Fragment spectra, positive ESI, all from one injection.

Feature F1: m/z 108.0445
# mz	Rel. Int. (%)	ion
108.0445	100.0	C6H6NO+ (precursor)
80.0497	59.3	C5H6N+
81.0337	29.5	C5H5O+
53.0392	17.7	C4H5+
82.0653	11.1
96.0445	9.8
68.0134	4.8	C3H2NO+
81.0530	4.3
55.0183	4.1	C3H3O+
105.0033	3.4
68.0499	3.4
100.0244	2.5
67.0546	2.4
86.9929	2.1
51.0235	1.3
79.0545	1.2
81.0702	0.9
97.0076	0.7
Call: The ion is C6H6NO+. Estimated probability 0.99. Eluted at 541 s.
Ranked candidates: 3-amino-4-hydroxycyclohexa-2,5-dien-1-one, NC1=CC(=O)C=CC1O as [M+H-H2O]+: 0.06; Pyridine-3-carbaldehyde, O=Cc1cccnc1 as [M+H]+: 0.05; something else: 0.89

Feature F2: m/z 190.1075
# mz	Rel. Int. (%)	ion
108.0445	100.0	C6H6NO+
190.1071	89.6	C8H16NO4+ (precursor)
173.0711	78.3
96.0446	77.9	C5H6NO+
98.0601	74.8	C5H8NO+
81.0337	69.3	C5H5O+
172.0970	69.2	C8H14NO3+
85.0285	67.9	C4H5O2+
164.0706	58.6
111.0442	58.5	C6H7O2+
94.0651	57.6	C6H8N+
109.1012	57.1
97.0286	56.4	C5H5O2+
173.1175	52.5
162.0555	50.4
118.0863	49.3	C5H12NO2+
162.0763	48.1	C6H12NO4+
122.0599	47.3	C7H8NO+
Call: The ion is C8H16NO4+. Estimated probability 1.00. Eluted at 541 s.

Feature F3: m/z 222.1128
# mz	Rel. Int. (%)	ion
222.1127	100.0	C12H16NO3+ (precursor)
149.0234	52.9	C8H5O3+
178.1227	46.0	C11H16NO+
119.0493	43.1	C8H7O+
58.0657	34.7	C3H8N+
121.0648	25.3	C8H9O+
93.0700	23.6	C7H9+
165.0547	21.3	C9H9O3+
137.9642	21.0
155.9748	20.7
177.9565	16.5
205.0972	15.8
177.0544	15.4	C10H9O3+
176.0705	14.9	C10H10NO2+
81.0337	13.7	C5H5O+
194.0810	13.2	C10H12NO3+
206.0816	12.3	C11H12NO3+
148.0762	10.8	C9H10NO+
Call: The ion is C12H16NO3+. Estimated probability 1.00. Eluted at 543 s.
Ranked candidates for C12H16NO3 [M]+: C[N+](C)(C)CC(=O)c1ccc(C(=O)O)cc1 (in silico): 0.10; [2-(1,3-benzodioxol-5-yl)-2-oxoethyl]-trimethylazanium, C[N+](C)(C)CC(=O)c1ccc2c(c1)OCO2: 0.03; something else: 0.87

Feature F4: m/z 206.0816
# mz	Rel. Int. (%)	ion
81.0337	100.0	C5H5O+
206.0817	62.2	C11H12NO3+ (precursor)
187.0867	22.0
110.0602	21.2	C6H8NO+
188.0707	18.2	C11H10NO2+
80.0498	16.4	C5H6N+
190.0861	16.0
138.0552	12.6	C7H8NO2+
108.0444	12.0	C6H6NO+
178.0864	11.3	C10H12NO2+
83.0494	10.6	C5H7O+
146.0600	10.4	C9H8NO+
162.0912	10.2	C10H12NO+
82.0371	8.9
160.0761	8.7	C10H10NO+
180.1022	8.3
69.0339	8.1	C4H5O+
161.0706	7.9
Call: The ion is C11H12NO3+. Estimated probability 0.99. Eluted at 543 s.

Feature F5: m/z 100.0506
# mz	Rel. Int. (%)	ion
73.0400	100.0	C2H5N2O+
100.0506	46.7	C3H6N3O+ (precursor)
57.0453	14.6	C2H5N2+
55.0548	14.0
83.0493	13.1
83.0242	10.6	C3H3N2O+
82.0654	5.4
56.0136	4.3	C2H2NO+
72.0447	4.2
60.0449	4.1	C2H6NO+
56.9653	3.1
72.0811	2.8
72.0560	2.8
69.0339	2.2
71.0494	2.2
82.0290	2.1
56.0500	1.8
88.0044	1.7
Call: Likely formula C3H5N3O ([M+H]+, ion C3H6N3O+). Estimated probability 0.98. Eluted at 544 s.
Ranked candidates for C3H5N3O [M+H]+: cyanomethylurea, N#CCNC(N)=O: 0.13; 5-amino-1H-imidazol-4-ol, Nc1[nH]cnc1O: 0.07; N=C1OC(=N)C1N (in silico): 0.06; 4-amino-1,3-dihydroimidazol-2-one, Nc1c[nH]c(=O)[nH]1: 0.05; 2,5-dihydro-1H-1,3,5-triazin-6-one, O=C1NC=NCN1: 0.05; something else: 0.64

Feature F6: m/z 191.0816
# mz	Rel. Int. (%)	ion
191.0817	100.0	C10H11N2O2+ (precursor)
108.0444	25.1	C6H6NO+
81.0337	24.1	C5H5O+
96.0446	23.6	C5H6NO+
122.0602	16.6	C7H8NO+
173.0706	16.6	C10H9N2O+
174.0548	11.8	C10H8NO2+
126.0551	11.3	C6H8NO2+
82.0653	9.6	C5H8N+
67.0546	9.4	C5H7+
173.8192	8.7
97.0285	8.3	C5H5O2+
111.0440	8.3	C6H7O2+
85.0287	8.3	C4H5O2+
120.0349	7.5
164.0704	7.0	C9H10NO2+
81.0702	6.9	C6H9+
119.0815	6.8
Call: The ion is C10H11N2O2+. Estimated probability 0.98. Eluted at 545 s.

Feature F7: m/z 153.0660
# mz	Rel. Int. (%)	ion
108.0445	100.0	C6H6NO+
126.0551	68.7	C6H8NO2+
125.0711	33.3	C6H9N2O+
80.0498	17.9	C5H6N+
136.0759	15.7
107.0605	14.1	C6H7N2+
153.0660	11.7	C7H9N2O2+ (precursor)
81.0338	11.0	C5H5O+
59.0735	10.0
108.0809	9.8
58.0657	9.6
135.0919	5.9
68.0499	5.8	C4H6N+
109.0285	5.4	C6H5O2+
130.0170	5.3
96.0807	4.3
135.0553	3.9
112.0758	3.6
Call: Likely formula C7H8N2O2 ([M+H]+, ion C7H9N2O2+). Estimated probability 0.85. Eluted at 545 s.

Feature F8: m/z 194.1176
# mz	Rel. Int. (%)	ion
194.1177	100.0	C11H16NO2+ (precursor)
135.0442	42.7	C8H7O2+
58.0657	16.2	C3H8N+
89.0598	10.2
98.0601	10.0	C5H8NO+
148.0759	8.8	C9H10NO+
134.0601	8.4	C8H8NO+
176.0708	8.2
81.0337	6.6	C5H5O+
80.0497	5.9	C5H6N+
149.0600	5.7	C9H9O2+
108.0444	5.4	C6H6NO+
126.0551	5.3	C6H8NO2+
177.1026	5.3
136.0756	4.8	C8H10NO+
150.0916	4.7	C9H12NO+
178.0868	4.6	C10H12NO2+
170.9733	4.6
Call: The ion is C11H16NO2+. Estimated probability 0.99. Eluted at 546 s.
Ranked candidates: (3-carboxyphenyl)methyl-trimethylazanium, C[N+](C)(C)Cc1cccc(C(=O)O)c1 as [M]+: 0.16; (4-carboxyphenyl)methyl-trimethylazanium, C[N+](C)(C)Cc1ccc(C(=O)O)cc1 as [M]+: 0.15; 1,3-Benzodioxolylbutanamine, CCC(N)Cc1ccc2c(c1)OCO2 as [M+H]+: 0.08; C[N+](C)(C)Cc1ccc2c(c1)OCO2 as [M]+ (in silico): 0.03; something else: 0.58

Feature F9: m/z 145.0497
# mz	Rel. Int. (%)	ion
99.0442	100.0	C5H7O2+
127.0390	27.7	C6H7O3+
71.0495	27.2	C4H7O+
84.9599	26.3
98.0602	24.9
100.1122	18.0
145.0495	16.6	C6H9O4+ (precursor)
85.0286	15.1	C4H5O2+
81.0337	12.2	C5H5O+
84.0446	10.9
126.0550	7.9
57.0340	6.9	C3H5O+
109.0286	6.7	C6H5O2+
100.0758	5.7
100.0474	5.6
70.0655	5.3
83.0494	5.2	C5H7O+
53.0392	5.0	C4H5+
Call: The ion is C6H9O4+. Estimated probability 1.00. Eluted at 547 s.

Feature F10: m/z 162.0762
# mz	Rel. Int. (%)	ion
116.0708	100.0	C5H10NO2+
144.0658	83.7	C6H10NO3+
134.0814	67.4	C5H12NO3+
85.0286	59.0	C4H5O2+
162.0762	54.7	C6H12NO4+ (precursor)
73.0288	46.4	C3H5O2+
69.0339	37.9	C4H5O+
117.0547	36.2	C5H9O3+
74.0604	34.0	C3H8NO+
61.0289	27.9	C2H5O2+
99.0441	25.6	C5H7O2+
96.0444	22.9	C5H6NO+
60.0449	21.4	C2H6NO+
55.9349	21.3
98.0601	18.5	C5H8NO+
90.9479	17.1
72.0447	16.7	C3H6NO+
145.0760	15.8
Call: The ion is C6H12NO4+. Estimated probability 1.00. Eluted at 548 s.

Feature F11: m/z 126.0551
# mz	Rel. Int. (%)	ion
126.0551	100.0	C6H8NO2+ (precursor)
108.0445	57.0	C6H6NO+
84.9599	20.6
109.0285	11.0	C6H5O2+
80.0497	8.2	C5H6N+
81.0337	7.2	C5H5O+
109.0478	4.0
107.0605	2.0
102.9704	2.0
98.0602	1.7
56.9653	1.2
70.0655	0.9
56.0500	0.8
55.0548	0.8
84.0446	0.7
55.0184	0.7
Call: Likely formula C6H7NO2 ([M+H]+, ion C6H8NO2+). Estimated probability 0.96. Eluted at 551 s.
Ranked candidates for C6H7NO2 [M+H]+: 4-aminobenzene-1,3-diol, Nc1ccc(O)cc1O: 0.04; 4-Aminocatechol, Nc1ccc(O)c(O)c1: 0.04; 3-aminobenzene-1,2-diol, Nc1cccc(O)c1O: 0.04; 2-aminobenzene-1,3-diol, Nc1c(O)cccc1O: 0.04; aminohydroquinone, Nc1cc(O)ccc1O: 0.04; something else: 0.80

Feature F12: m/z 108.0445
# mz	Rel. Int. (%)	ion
108.0445	100.0	C6H6NO+ (precursor)
80.0498	65.5	C5H6N+
81.0337	26.8	C5H5O+
53.0392	19.5	C4H5+
82.0654	11.4
96.0445	10.2
55.0185	4.2	C3H3O+
81.0531	3.7
68.0135	3.6	C3H2NO+
68.0499	3.5
105.0034	3.4
67.0546	2.7
86.9929	2.1
100.0244	1.6
88.0044	1.4
87.0043	1.3
79.0546	0.9
81.0702	0.9
Call: The ion is C6H6NO+. Estimated probability 0.99. Eluted at 551 s.
Ranked candidates: 3-amino-4-hydroxycyclohexa-2,5-dien-1-one, NC1=CC(=O)C=CC1O as [M+H-H2O]+: 0.06; Pyridine-3-carbaldehyde, O=Cc1cccnc1 as [M+H]+: 0.05; something else: 0.89

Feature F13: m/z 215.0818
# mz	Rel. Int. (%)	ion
81.0338	100.0	C5H5O+
215.0817	92.5	C12H11N2O2+ (precursor)
80.0498	59.6	C5H6N+
188.0707	16.9	C11H10NO2+
80.9480	16.0
186.0788	11.7	C11H10N2O+•
175.0869	10.2
187.0872	10.2	C11H11N2O+
197.0711	9.8	C12H9N2O+
173.0810	9.6
95.0857	9.2
108.0443	8.9	C6H6NO+
122.0601	8.5	C7H8NO+
189.1024	8.4
111.0445	7.4	C6H7O2+
158.9277	6.8
173.1180	6.5
179.0811	6.3
Call: The ion is C12H11N2O2+. Estimated probability 0.98. Eluted at 552 s.

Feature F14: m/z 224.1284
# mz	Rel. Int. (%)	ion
224.1284	100.0	C12H18NO3+ (precursor)
165.0547	46.3	C9H9O3+
93.0700	41.4	C7H9+
155.9749	29.2
121.0649	20.0	C8H9O+
200.9722	17.8
91.0544	12.6	C7H7+
81.0337	12.0	C5H5O+
178.0861	12.0	C10H12NO2+
58.0656	11.2	C3H8N+
60.0813	10.9	C3H10N+
206.0815	10.5
127.0390	10.3	C6H7O3+
156.9827	10.2
79.0545	9.5	C6H7+
177.9563	8.8
90.9767	8.5
150.0913	8.3	C9H12NO+
Call: The ion is C12H18NO3+. Estimated probability 1.00. Eluted at 553 s.

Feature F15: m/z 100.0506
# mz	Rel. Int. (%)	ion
73.0400	100.0	C2H5N2O+
100.0506	55.4	C3H6N3O+ (precursor)
57.0453	19.9	C2H5N2+
55.0548	14.3
83.0494	13.9
83.0242	9.5	C3H3N2O+
82.0653	8.6
56.0137	4.4	C2H2NO+
60.0449	4.0	C2H6NO+
71.0496	3.9
56.9653	3.7
59.0609	3.6
72.0812	2.9
72.0560	2.8
74.0433	2.7
72.0448	2.5
69.0339	2.5
89.0021	1.9
Call: Likely formula C3H5N3O ([M+H]+, ion C3H6N3O+). Estimated probability 0.98. Eluted at 556 s.
Ranked candidates for C3H5N3O [M+H]+: cyanomethylurea, N#CCNC(N)=O: 0.13; 5-amino-1H-imidazol-4-ol, Nc1[nH]cnc1O: 0.07; N=C1OC(=N)C1N (in silico): 0.06; 4-amino-1,3-dihydroimidazol-2-one, Nc1c[nH]c(=O)[nH]1: 0.05; 2,5-dihydro-1H-1,3,5-triazin-6-one, O=C1NC=NCN1: 0.05; something else: 0.64

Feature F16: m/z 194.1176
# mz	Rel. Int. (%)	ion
194.1177	100.0	C11H16NO2+ (precursor)
135.0442	52.2	C8H7O2+
58.0656	22.0	C3H8N+
176.0708	17.6
89.0599	13.3
149.0712	10.7
98.0601	10.6	C5H8NO+
81.0337	9.6	C5H5O+
134.0602	8.1	C8H8NO+
120.0809	7.3	C8H10N+
95.0491	6.6	C6H7O+
177.1021	6.6
170.9733	6.3
80.0498	5.2	C5H6N+
178.0866	4.8	C10H12NO2+
131.9512	4.7
136.0475	4.7
137.8399	4.6
Call: The ion is C11H16NO2+. Estimated probability 0.99. Eluted at 556 s.
Ranked candidates: (3-carboxyphenyl)methyl-trimethylazanium, C[N+](C)(C)Cc1cccc(C(=O)O)c1 as [M]+: 0.16; (4-carboxyphenyl)methyl-trimethylazanium, C[N+](C)(C)Cc1ccc(C(=O)O)cc1 as [M]+: 0.15; 1,3-Benzodioxolylbutanamine, CCC(N)Cc1ccc2c(c1)OCO2 as [M+H]+: 0.08; C[N+](C)(C)Cc1ccc2c(c1)OCO2 as [M]+ (in silico): 0.03; something else: 0.58

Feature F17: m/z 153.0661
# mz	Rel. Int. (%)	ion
108.0445	100.0	C6H6NO+
126.0551	68.2	C6H8NO2+
125.0711	37.2	C6H9N2O+
80.0498	16.5	C5H6N+
136.0759	15.7
107.0605	13.0	C6H7N2+
59.0735	11.1
58.0657	9.5
153.0660	9.0	C7H9N2O2+ (precursor)
108.0808	8.3
81.0338	7.6	C5H5O+
135.0919	5.9
130.0170	5.8
68.0499	5.5	C4H6N+
109.0285	4.4	C6H5O2+
96.0809	4.1
98.0602	4.0	C5H8NO+
109.0478	3.8
Call: Likely formula C7H8N2O2 ([M+H]+, ion C7H9N2O2+). Estimated probability 0.85. Eluted at 556 s.

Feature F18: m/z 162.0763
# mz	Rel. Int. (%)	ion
116.0707	100.0	C5H10NO2+
134.0812	83.1	C5H12NO3+
144.0657	70.6	C6H10NO3+
162.0763	57.8	C6H12NO4+ (precursor)
85.0285	54.6	C4H5O2+
74.0603	41.0	C3H8NO+
117.0546	34.5	C5H9O3+
61.0289	33.6	C2H5O2+
69.0339	29.8	C4H5O+
73.0287	28.6	C3H5O2+
60.0449	26.3	C2H6NO+
99.0441	20.4	C5H7O2+
98.0602	20.1	C5H8NO+
96.0444	19.4	C5H6NO+
84.9598	18.7
126.0550	17.4	C6H8NO2+
145.0763	16.1
97.0284	14.7	C5H5O2+
Call: The ion is C6H12NO4+. Estimated probability 1.00. Eluted at 558 s.

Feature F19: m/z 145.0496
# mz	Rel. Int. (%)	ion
99.0441	100.0	C5H7O2+
84.9599	34.5
127.0390	29.0	C6H7O3+
98.0601	28.5
71.0495	27.5	C4H7O+
100.1121	21.6
145.0497	17.5	C6H9O4+ (precursor)
85.0285	16.6	C4H5O2+
81.0337	15.4	C5H5O+
84.0445	12.8
126.0550	11.3
109.0285	7.8	C6H5O2+
100.0474	6.3
83.0493	5.9	C5H7O+
69.0338	5.7	C4H5O+
70.0655	5.4
55.0548	5.4	C4H7+
100.0757	5.3
Call: The ion is C6H9O4+. Estimated probability 1.00. Eluted at 559 s.

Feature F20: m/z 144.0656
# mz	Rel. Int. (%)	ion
99.0441	100.0	C5H7O2+
84.9599	91.9
144.0657	59.0	C6H10NO3+ (precursor)
98.0602	43.8	C5H8NO+
100.1121	42.7
127.0391	30.3	C6H7O3+
71.0495	28.6	C4H7O+
125.0235	22.2
84.0445	19.6	C4H6NO+
126.0551	18.1	C6H8NO2+
85.0286	17.3	C4H5O2+
102.9704	15.6
114.1152	14.1
81.0338	10.0	C5H5O+
97.0286	9.9	C5H5O2+
109.0286	9.8	C6H5O2+
69.0339	9.4	C4H5O+
116.9719	7.7
Call: The ion is C6H10NO3+. Estimated probability 0.98. Eluted at 560 s.

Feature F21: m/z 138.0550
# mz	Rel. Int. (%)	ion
138.0551	100.0	C7H8NO2+ (precursor)
110.0602	67.1	C6H8NO+
82.0653	58.4	C5H8N+
121.0761	55.7
83.0493	45.9	C5H7O+
67.0546	44.8	C5H7+
95.0492	40.9	C6H7O+
109.0762	30.9
122.0602	27.4
94.0651	27.2	C6H8N+
111.9685	26.4
120.0445	20.7	C7H6NO+
81.0337	15.9	C5H5O+
81.0701	14.3
96.0444	12.6	C5H6NO+
74.0967	12.0
112.0393	10.6	C5H6NO2+
121.0397	10.0
Call: The ion is C7H8NO2+. Estimated probability 0.99. Eluted at 561 s.

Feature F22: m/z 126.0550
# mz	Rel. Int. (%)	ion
126.0550	100.0	C6H8NO2+ (precursor)
108.0444	54.2	C6H6NO+
84.9598	18.6
109.0285	10.3	C6H5O2+
80.0497	7.5	C5H6N+
81.0337	6.6	C5H5O+
109.0478	3.8
107.0604	2.3
102.9703	2.1
98.0600	1.3
56.9653	1.1
55.0548	0.7
70.0654	0.7
84.0445	0.7
56.0500	0.6
83.0493	0.6
Call: Likely formula C6H7NO2 ([M+H]+, ion C6H8NO2+). Estimated probability 0.96. Eluted at 561 s.
Ranked candidates for C6H7NO2 [M+H]+: 4-aminobenzene-1,3-diol, Nc1ccc(O)cc1O: 0.04; 4-Aminocatechol, Nc1ccc(O)c(O)c1: 0.04; 3-aminobenzene-1,2-diol, Nc1cccc(O)c1O: 0.04; 2-aminobenzene-1,3-diol, Nc1c(O)cccc1O: 0.04; aminohydroquinone, Nc1cc(O)ccc1O: 0.04; something else: 0.80

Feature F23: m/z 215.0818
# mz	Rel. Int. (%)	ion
81.0337	100.0	C5H5O+
215.0819	75.6	C12H11N2O2+ (precursor)
80.0497	48.9	C5H6N+
188.0704	16.9	C11H10NO2+
173.0811	14.1
175.0867	13.8
80.9480	12.2
155.0704	9.9
189.1021	9.7
199.0867	8.0
111.0441	7.9	C6H7O2+
197.0715	7.7	C12H9N2O+
187.0868	6.5	C11H11N2O+
109.1012	6.0
97.0649	5.7
198.1487	5.3
93.0699	5.0
159.0917	4.9	C10H11N2+
Call: The ion is C12H11N2O2+. Estimated probability 0.98. Eluted at 563 s.

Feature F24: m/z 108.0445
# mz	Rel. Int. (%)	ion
108.0445	100.0	C6H6NO+ (precursor)
80.0497	67.4	C5H6N+
81.0337	28.6	C5H5O+
53.0392	18.4	C4H5+
82.0653	14.0
96.0445	8.7
68.0135	5.7	C3H2NO+
55.0184	4.2	C3H3O+
105.0034	2.9
100.0245	2.7
68.0498	2.4
86.9928	2.4
67.0546	1.9
79.0545	1.3
51.0235	1.1
68.9825	0.9
97.0477	0.9
93.0573	0.9
Call: The ion is C6H6NO+. Estimated probability 0.99. Possibly an in-source product of F22. Eluted at 563 s.

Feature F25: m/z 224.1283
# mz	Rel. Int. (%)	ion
224.1284	100.0	C12H18NO3+ (precursor)
165.0547	37.9	C9H9O3+
93.0700	26.8	C7H9+
200.9728	25.1
155.9749	18.1
177.9565	16.7
121.0649	15.0	C8H9O+
79.0545	10.8	C6H7+
58.0656	10.7	C3H8N+
137.9641	10.0
81.0337	7.8	C5H5O+
178.0863	7.7	C10H12NO2+
207.1129	7.6
156.9830	7.0
126.0552	7.0	C6H8NO2+
149.0236	6.6
81.0702	6.2	C6H9+
206.0816	6.0
Call: The ion is C12H18NO3+. Estimated probability 1.00. Eluted at 564 s.

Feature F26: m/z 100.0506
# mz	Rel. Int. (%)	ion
73.0400	100.0	C2H5N2O+
100.0506	55.9	C3H6N3O+ (precursor)
83.0493	15.9
57.0452	15.3	C2H5N2+
55.0548	12.7
83.0242	11.1	C3H3N2O+
82.0653	8.2
56.0136	6.0	C2H2NO+
72.0447	4.0
60.0449	3.5
71.0494	3.0
72.0560	2.9
74.0433	2.5
72.0811	2.4
59.0609	2.2
58.0656	1.8
56.0500	1.8
54.0344	1.7
Call: Likely formula C3H5N3O ([M+H]+, ion C3H6N3O+). Estimated probability 0.98. Eluted at 566 s.
Ranked candidates for C3H5N3O [M+H]+: cyanomethylurea, N#CCNC(N)=O: 0.13; 5-amino-1H-imidazol-4-ol, Nc1[nH]cnc1O: 0.07; N=C1OC(=N)C1N (in silico): 0.06; 4-amino-1,3-dihydroimidazol-2-one, Nc1c[nH]c(=O)[nH]1: 0.05; 2,5-dihydro-1H-1,3,5-triazin-6-one, O=C1NC=NCN1: 0.05; something else: 0.64

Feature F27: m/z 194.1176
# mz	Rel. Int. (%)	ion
194.1178	100.0	C11H16NO2+ (precursor)
135.0441	54.6	C8H7O2+
58.0657	18.2	C3H8N+
148.0757	17.0	C9H10NO+
89.0598	12.2
98.0602	10.4	C5H8NO+
176.0708	9.2
134.0600	8.6	C8H8NO+
80.0497	8.1	C5H6N+
81.0338	7.9	C5H5O+
150.0914	7.8	C9H12NO+
177.1026	7.5
126.0550	7.2	C6H8NO2+
166.0866	7.1	C9H12NO2+
148.0396	6.7
122.0601	6.2	C7H8NO+
138.0663	5.7
136.0475	5.7
Call: The ion is C11H16NO2+. Estimated probability 0.99. Eluted at 566 s.
Ranked candidates: (3-carboxyphenyl)methyl-trimethylazanium, C[N+](C)(C)Cc1cccc(C(=O)O)c1 as [M]+: 0.16; (4-carboxyphenyl)methyl-trimethylazanium, C[N+](C)(C)Cc1ccc(C(=O)O)cc1 as [M]+: 0.15; 1,3-Benzodioxolylbutanamine, CCC(N)Cc1ccc2c(c1)OCO2 as [M+H]+: 0.08; C[N+](C)(C)Cc1ccc2c(c1)OCO2 as [M]+ (in silico): 0.03; something else: 0.58

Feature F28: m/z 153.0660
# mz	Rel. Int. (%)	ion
108.0445	100.0	C6H6NO+
126.0551	64.3	C6H8NO2+
125.0711	35.3	C6H9N2O+
80.0497	16.9	C5H6N+
136.0758	16.5
107.0605	15.2	C6H7N2+
153.0661	10.7	C7H9N2O2+ (precursor)
81.0337	9.5	C5H5O+
108.0808	9.5
59.0735	9.1
58.0657	9.0
68.0499	6.9	C4H6N+
135.0918	6.0
109.0286	5.3	C6H5O2+
96.0808	4.9
130.0169	4.3
98.0602	3.4
109.0478	3.3
Call: Likely formula C7H8N2O2 ([M+H]+, ion C7H9N2O2+). Estimated probability 0.85. Eluted at 568 s.

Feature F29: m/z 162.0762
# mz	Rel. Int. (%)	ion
116.0707	100.0	C5H10NO2+
134.0812	62.0	C5H12NO3+
144.0657	60.2	C6H10NO3+
74.0604	43.7	C3H8NO+
162.0763	35.7	C6H12NO4+ (precursor)
85.0286	35.4	C4H5O2+
117.0548	32.9	C5H9O3+
73.0288	32.0	C3H5O2+
69.0339	30.0	C4H5O+
61.0289	23.0	C2H5O2+
98.0602	22.3	C5H8NO+
97.0285	21.6	C5H5O2+
60.0449	21.4	C2H6NO+
84.9599	19.3
96.0445	16.9	C5H6NO+
86.0239	15.9	C3H4NO2+
99.0442	15.0	C5H7O2+
72.0448	14.4	C3H6NO+
Call: The ion is C6H12NO4+. Estimated probability 1.00. Eluted at 568 s.

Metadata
Acquired on: Q Exactive
Sample: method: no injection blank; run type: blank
Tags: Human milk, Breastmilk
